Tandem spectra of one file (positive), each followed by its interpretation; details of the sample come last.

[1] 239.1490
133.0860/999 <C6H13O3+>
239.1497/202 <precursor>
177.1121/128 <C8H17O4+>
195.1228/83 <C8H19O5+>
151.0961/71 <C6H15O4+>
221.1179/31
221.2014/28
Interpretation: Best structure, with high confidence: pentaethylene glycol, OCCOCCOCCOCCOCCO (C10H22O6, [M+H]+). Class: Organooxygen compounds. Estimated probability 0.93. Retention time: 152 s.
Structure candidates for C10H22O6 [M+H]+, most likely first: pentaethylene glycol, OCCOCCOCCOCCOCCO 93% | something else 7%

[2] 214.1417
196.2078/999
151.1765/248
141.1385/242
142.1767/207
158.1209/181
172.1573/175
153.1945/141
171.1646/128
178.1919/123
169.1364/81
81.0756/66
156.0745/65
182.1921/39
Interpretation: No annotation. Retention time: 161 s.

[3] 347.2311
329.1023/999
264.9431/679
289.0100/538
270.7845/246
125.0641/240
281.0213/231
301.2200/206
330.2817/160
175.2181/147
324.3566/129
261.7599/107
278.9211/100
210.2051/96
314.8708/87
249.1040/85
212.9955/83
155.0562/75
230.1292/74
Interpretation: Not annotated. Retention time: 177 s.

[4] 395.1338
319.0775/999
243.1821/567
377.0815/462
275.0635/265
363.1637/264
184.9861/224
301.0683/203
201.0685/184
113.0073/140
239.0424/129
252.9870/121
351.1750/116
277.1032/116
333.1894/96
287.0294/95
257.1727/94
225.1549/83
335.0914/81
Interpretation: Unknown. Retention time: 195 s.

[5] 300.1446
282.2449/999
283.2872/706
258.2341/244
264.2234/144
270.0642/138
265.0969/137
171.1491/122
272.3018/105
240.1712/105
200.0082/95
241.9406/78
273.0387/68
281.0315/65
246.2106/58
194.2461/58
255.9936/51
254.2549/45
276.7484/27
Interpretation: No confident match or formula. Retention time: 217 s.

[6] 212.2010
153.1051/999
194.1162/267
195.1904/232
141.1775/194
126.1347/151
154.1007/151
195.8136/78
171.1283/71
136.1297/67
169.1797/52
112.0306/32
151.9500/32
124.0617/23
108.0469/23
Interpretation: Not annotated. Retention time: 234 s.

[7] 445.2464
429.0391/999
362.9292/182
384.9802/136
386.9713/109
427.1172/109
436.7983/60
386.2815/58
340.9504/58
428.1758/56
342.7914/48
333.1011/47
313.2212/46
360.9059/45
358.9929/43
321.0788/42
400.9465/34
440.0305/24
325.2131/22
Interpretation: Unassigned. Retention time: 271 s.

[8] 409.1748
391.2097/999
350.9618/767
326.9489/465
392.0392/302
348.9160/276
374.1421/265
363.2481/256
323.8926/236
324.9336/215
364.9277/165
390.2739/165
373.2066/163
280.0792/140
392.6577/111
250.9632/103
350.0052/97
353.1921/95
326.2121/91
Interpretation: Unassigned. Retention time: 285 s.

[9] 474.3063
211.1328/999 <C12H19O3+>
229.1435/924 <C12H21O4+>
129.0547/728 <C6H9O3+>
111.0439/608 <C6H7O2+>
457.2797/331 <C24H41O8+>
439.2691/221 <C24H39O7+>
339.1802/213
141.0910/183 <C8H13O2+>
329.2325/169 <C18H33O5+>
147.0653/159 <C6H11O4+>
101.0596/156 <C5H9O2+>
193.1225/133 <C12H17O2+>
357.1909/109 <C18H29O7+>
311.2223/70 <C18H31O4+>
421.2581/64 <C24H37O6+>
247.1539/49 <C12H23O5+>
321.1690/43
175.1115/36
Interpretation: Composition C24H44NO8+; not identified further. Estimated probability 0.97. Retention time: 297 s.

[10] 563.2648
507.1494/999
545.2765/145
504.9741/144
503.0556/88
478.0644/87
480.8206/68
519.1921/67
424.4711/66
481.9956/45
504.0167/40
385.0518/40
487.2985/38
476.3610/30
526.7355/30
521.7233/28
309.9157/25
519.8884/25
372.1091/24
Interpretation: No annotation. Retention time: 308 s.

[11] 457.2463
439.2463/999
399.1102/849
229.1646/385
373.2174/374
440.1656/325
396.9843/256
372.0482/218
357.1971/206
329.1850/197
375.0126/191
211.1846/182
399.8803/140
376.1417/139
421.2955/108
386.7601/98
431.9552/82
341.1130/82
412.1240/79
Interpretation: Unassigned. Retention time: 325 s.

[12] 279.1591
149.0234/999 <C8H5O3+>
262.1804/29
Interpretation: Likely formula C16H22O4 ([M+H]+, ion C16H23O4+). Class: Benzene and substituted derivatives. Estimated probability 0.95. Retention time: 388 s.
Structure candidates for C16H22O4 [M+H]+, most likely first: Dibutyl phthalate, CCCCOC(=O)c1ccccc1C(=O)OCCCC 30% | Diisobutyl phthalate, CC(C)COC(=O)c1ccccc1C(=O)OCC(C)C 6% | Octyl hydrogen phthalate, CCCCCCCCOC(=O)c1ccccc1C(=O)O 5% | something else 59%

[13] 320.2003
105.0697/999 <C8H9+>
128.9534/108
225.1272/34
Interpretation: Likely formula C22H22O ([M+NH4]+, ion C22H26NO+). Estimated probability 0.94. Retention time: 432 s.
Structure candidates for C22H22O [M+NH4]+, most likely first: 3,4-bis(1-phenylethyl)phenol, CC(c1ccccc1)c1ccc(O)cc1C(C)c1ccccc1 16% | 3,5-bis(1-phenylethyl)phenol, CC(c1ccccc1)c1cc(O)cc(C(C)c2ccccc2)c1 6% | something else 78%

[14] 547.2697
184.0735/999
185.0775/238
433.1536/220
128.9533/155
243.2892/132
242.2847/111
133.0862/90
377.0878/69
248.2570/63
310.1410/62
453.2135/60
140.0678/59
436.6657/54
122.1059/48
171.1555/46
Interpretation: Unassigned. Retention time: 445 s.

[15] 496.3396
184.0734/999 <C5H15NO4P+>
104.1069/448 <C5H14NO+>
496.3401/251 <precursor>
478.3294/111 <C24H49NO6P+>
313.2741/36
258.1102/33
Interpretation: Level 3: LPC 16:0 | C24H50NO7P | [M+H]+. Retention time: 462 s.

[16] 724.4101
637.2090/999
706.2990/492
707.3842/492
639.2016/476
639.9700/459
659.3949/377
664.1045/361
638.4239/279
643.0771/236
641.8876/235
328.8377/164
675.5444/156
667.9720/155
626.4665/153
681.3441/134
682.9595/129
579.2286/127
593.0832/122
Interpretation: No confident match or formula. Retention time: 485 s.

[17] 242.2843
57.0697/999 <C4H9+>
85.0691/478
153.1793/258
206.2007/103
Interpretation: Composition C16H36N+; not identified further. Class: Organonitrogen compounds. Estimated probability 1.00. Retention time: 512 s.

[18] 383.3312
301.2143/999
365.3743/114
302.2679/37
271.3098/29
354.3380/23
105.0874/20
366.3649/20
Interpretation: No annotation. Retention time: 544 s.

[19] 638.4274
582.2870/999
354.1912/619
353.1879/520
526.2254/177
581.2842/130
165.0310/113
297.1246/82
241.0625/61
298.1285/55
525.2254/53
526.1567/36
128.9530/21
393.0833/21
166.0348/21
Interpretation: Not annotated. Retention time: 552 s.

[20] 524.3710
184.0734/999 <C5H15NO4P+>
104.1069/445 <C5H14NO+>
524.3706/270 <precursor>
506.3604/114 <C26H53NO6P+>
341.3053/32
258.1104/26
Interpretation: Level 3: LPC 18:0 | C26H54NO7P | [M+H]+. Retention time: 554 s.

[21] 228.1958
175.1484/999 <C13H19+>
210.1855/732 <C13H24NO+>
228.1960/703 <precursor>
193.1588/627 <C13H21O+>
95.0854/483 <C7H11+>
109.1012/479 <C8H13+>
211.1694/327 <C13H23O2+>
97.1011/172 <C7H13+>
151.1485/147 <C11H19+>
133.1014/146 <C10H13+>
137.0962/119
147.1170/117 <C11H15+>
119.0856/114 <C9H11+>
123.1170/86 <C9H15+>
111.0805/80 <C7H11O+>
149.1328/78 <C11H17+>
151.1120/65 <C10H15O+>
111.1169/61 <C8H15+>
Interpretation: Composition C13H26NO2+; not identified further. Class: Fatty Acyls. Estimated probability 1.00. Retention time: 594 s.

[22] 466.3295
294.3153/999 <C20H40N+>
312.3259/386 <C20H42NO+>
466.3292/222 <precursor>
448.3187/199 <C23H47NO5P+>
392.2924/128 <C20H43NO4P+>
155.0104/47 <C3H8O5P+>
Interpretation: Likely formula C23H48NO6P ([M+H]+, ion C23H49NO6P+). Class: Glycerophospholipids. Estimated probability 0.98. Retention time: 609 s.

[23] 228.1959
175.1484/999 <C13H19+>
228.1961/654 <precursor>
193.1589/627 <C13H21O+>
210.1855/625 <C13H24NO+>
109.1012/487 <C8H13+>
95.0854/470 <C7H11+>
211.1695/318 <C13H23O2+>
97.1011/191 <C7H13+>
133.1013/169 <C10H13+>
151.1483/148 <C11H19+>
119.0856/121 <C9H11+>
147.1171/98 <C11H15+>
137.0963/95
149.1327/79 <C11H17+>
123.1169/74 <C9H15+>
111.0805/71 <C7H11O+>
135.1171/64 <C10H15+>
121.1012/59 <C9H13+>
Interpretation: Composition C13H26NO2+; not identified further. Class: Fatty Acyls. Estimated probability 1.00. Retention time: 617 s.

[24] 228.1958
175.1483/999 <C13H19+>
210.1852/948 <C13H24NO+>
228.1957/915 <precursor>
193.1586/652 <C13H21O+>
109.1011/513 <C8H13+>
95.0853/498 <C7H11+>
211.1693/292 <C13H23O2+>
151.1482/171 <C11H19+>
133.1011/166 <C10H13+>
97.1009/165 <C7H13+>
147.1169/114 <C11H15+>
119.0854/107 <C9H11+>
137.0962/101
149.1327/86 <C11H17+>
123.1169/79 <C9H15+>
111.0803/75 <C7H11O+>
135.1165/63 <C10H15+>
165.1635/61 <C12H21+>
Interpretation: Composition C13H26NO2+; not identified further. Class: Fatty Acyls. Estimated probability 1.00. Retention time: 628 s.

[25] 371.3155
309.2787/999 <C20H37O2+>
247.2419/371
135.1166/217 <C10H15+>
121.1012/212 <C9H13+>
353.3204/211
128.9534/202
265.2524/157 <C18H33O+>
95.0853/113 <C7H11+>
129.0546/99 <C6H9O3+>
109.1009/92 <C8H13+>
111.0441/89 <C6H7O2+>
149.1322/86 <C11H17+>
163.1483/61 <C12H19+>
107.0853/60 <C8H11+>
97.0646/54 <C6H9O+>
268.2638/52
97.1010/47 <C7H13+>
123.1163/40
Interpretation: Likely formula C22H42O4 ([M+H]+, ion C22H43O4+). Class: Fatty Acyls. Estimated probability 0.97. Retention time: 641 s.
Structure candidates for C22H42O4 [M+H]+, most likely first: 2-(2-hydroxyethoxy)ethyl (Z)-octadec-9-enoate, CCCCCCCCC=CCCCCCCCC(=O)OCCOCCO 48% | something else 52%

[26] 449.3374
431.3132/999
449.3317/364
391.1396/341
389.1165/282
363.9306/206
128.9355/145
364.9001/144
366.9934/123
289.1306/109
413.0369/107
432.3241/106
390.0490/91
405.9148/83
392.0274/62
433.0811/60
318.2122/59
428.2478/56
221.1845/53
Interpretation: Not annotated. Retention time: 654 s.

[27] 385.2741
385.2742/999 <precursor>
93.0697/399 <C7H9+>
91.0540/356 <C7H7+>
119.0855/340 <C9H11+>
131.0857/305 <C10H11+>
105.0698/295 <C8H9+>
95.0854/250 <C7H11+>
107.0854/249 <C8H11+>
133.1013/242 <C10H13+>
145.1014/220 <C11H13+>
117.0699/194 <C9H9+>
121.1013/166 <C9H13+>
159.1169/146 <C12H15+>
147.1170/141 <C11H15+>
109.1012/95 <C8H13+>
143.0857/93 <C11H11+>
129.0700/88 <C10H9+>
157.1013/86 <C12H13+>
Interpretation: Composition C25H37O3+; not identified further. Estimated probability 1.00. Retention time: 696 s.

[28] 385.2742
385.2745/999 <precursor>
93.0698/391 <C7H9+>
91.0541/365 <C7H7+>
119.0856/353 <C9H11+>
131.0858/307 <C10H11+>
105.0699/299 <C8H9+>
133.1014/270 <C10H13+>
95.0854/258 <C7H11+>
107.0855/242 <C8H11+>
145.1015/209 <C11H13+>
117.0700/206 <C9H9+>
121.1013/179 <C9H13+>
159.1171/132 <C12H15+>
147.1171/128 <C11H15+>
143.0858/112 <C11H11+>
109.1012/106 <C8H13+>
129.0701/94 <C10H9+>
157.1014/93 <C12H13+>
Interpretation: Composition C25H37O3+; not identified further. Estimated probability 1.00. Retention time: 701 s.

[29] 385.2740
385.2743/999 <precursor>
93.0697/423 <C7H9+>
91.0540/362 <C7H7+>
119.0855/361 <C9H11+>
105.0698/307 <C8H9+>
107.0854/290 <C8H11+>
131.0857/285 <C10H11+>
95.0854/274 <C7H11+>
133.1012/255 <C10H13+>
145.1013/247 <C11H13+>
117.0699/199 <C9H9+>
121.1013/177 <C9H13+>
159.1169/145 <C12H15+>
147.1169/134 <C11H15+>
109.1011/105 <C8H13+>
143.0858/105 <C11H11+>
173.1324/97 <C13H17+>
157.1014/89 <C12H13+>
Interpretation: Composition C25H37O3+; not identified further. Estimated probability 1.00. Retention time: 713 s.

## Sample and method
Species: Homo sapiens
MS platform: LTQ Orbitrap Velos
Strain: Huh7 cell line
Treatment: mock infection
Method: positive ion mode lipidomics, LC-MS/MS
Time: 48 h post infection
Material: cultured cells (lipid extract)
Title: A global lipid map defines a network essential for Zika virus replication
